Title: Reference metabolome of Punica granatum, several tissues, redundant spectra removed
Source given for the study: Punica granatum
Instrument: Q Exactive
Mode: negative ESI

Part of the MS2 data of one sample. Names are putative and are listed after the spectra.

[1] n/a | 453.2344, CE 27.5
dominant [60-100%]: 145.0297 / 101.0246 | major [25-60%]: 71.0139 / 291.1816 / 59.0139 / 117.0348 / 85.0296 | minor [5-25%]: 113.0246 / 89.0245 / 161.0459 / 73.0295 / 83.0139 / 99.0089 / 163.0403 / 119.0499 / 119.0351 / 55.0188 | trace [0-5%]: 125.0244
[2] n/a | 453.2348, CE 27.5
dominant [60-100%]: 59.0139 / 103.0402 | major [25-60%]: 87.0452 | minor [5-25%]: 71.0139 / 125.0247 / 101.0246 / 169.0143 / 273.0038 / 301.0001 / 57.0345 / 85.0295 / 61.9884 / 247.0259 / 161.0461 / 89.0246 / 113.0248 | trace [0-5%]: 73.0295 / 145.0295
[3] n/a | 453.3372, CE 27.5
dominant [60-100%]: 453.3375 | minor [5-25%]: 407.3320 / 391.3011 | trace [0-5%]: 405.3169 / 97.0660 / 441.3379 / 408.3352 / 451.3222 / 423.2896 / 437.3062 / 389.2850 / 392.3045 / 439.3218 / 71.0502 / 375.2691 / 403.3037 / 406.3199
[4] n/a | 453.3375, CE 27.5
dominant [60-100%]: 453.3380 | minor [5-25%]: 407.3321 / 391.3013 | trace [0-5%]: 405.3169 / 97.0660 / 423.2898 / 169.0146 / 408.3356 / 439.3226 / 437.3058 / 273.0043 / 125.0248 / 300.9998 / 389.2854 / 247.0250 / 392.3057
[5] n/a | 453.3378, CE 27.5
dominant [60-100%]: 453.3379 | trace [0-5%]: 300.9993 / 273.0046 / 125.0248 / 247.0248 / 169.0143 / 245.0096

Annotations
1 (453.2344): C20H37O11-; most likely C20H38O11 as [M-H]-. No structure assigned. Class: Fatty Acyls.
Peak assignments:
55.0188 C3H3O-
59.0139 C2H3O2-
71.0139 C3H3O2-
73.0295 C3H5O2-
83.0139 C4H3O2-
85.0296 C4H5O2-
89.0245 C3H5O3-
99.0089 C4H3O3-
101.0246 C4H5O3-
113.0246 C5H5O3-
117.0348 C8H5O-
119.0351 C4H7O4-
119.0499 C8H7O-
125.0244 C6H5O3-
145.0297 C9H5O2-
161.0459 C6H9O5-
163.0403 C9H7O3-
291.1816 C14H27O6- (C6H10O5 lost)
2 (453.2348): The ion is best explained as C20H37O11-.
Peak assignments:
57.0345 C3H5O-
59.0139 C2H3O2-
71.0139 C3H3O2-
73.0295 C3H5O2-
85.0295 C4H5O2-
87.0452 C4H7O2-
89.0246 C3H5O3-
101.0246 C4H5O3-
103.0402 C4H7O3-
113.0248 C5H5O3-
125.0247 C6H5O3-
145.0295 C9H5O2-
161.0461 C6H9O5-
169.0143 C7H5O5-
3 (453.3372): Ion formula C30H45O3-; adduct and structure open. Class: Prenol lipids.
Peak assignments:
71.0502 C4H7O-
97.0660 C6H9O-
375.2691 C27H35O- (C3H10O2 lost)
389.2850 C28H37O- (C2H8O2 lost)
391.3011 C28H39O- (C2H6O2 lost)
405.3169 C29H41O- (CH4O2 lost)
407.3320 C29H43O- (CH2O2 lost)
437.3062 C29H41O3- (CH4 lost)
439.3218 C29H43O3- (CH2 lost)
453.3375 C30H45O3- precursor
4 (453.3375): Ion formula C30H45O3-; adduct and structure open. Class: Prenol lipids.
Peak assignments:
97.0660 C6H9O-
125.0248 C6H5O3-
389.2854 C28H37O- (C2H8O2 lost)
391.3013 C28H39O- (C2H6O2 lost)
405.3169 C29H41O- (CH4O2 lost)
407.3321 C29H43O- (CH2O2 lost)
437.3058 C29H41O3- (CH4 lost)
439.3226 C29H43O3- (CH2 lost)
453.3380 C30H45O3- precursor
5 (453.3378): Not annotated.
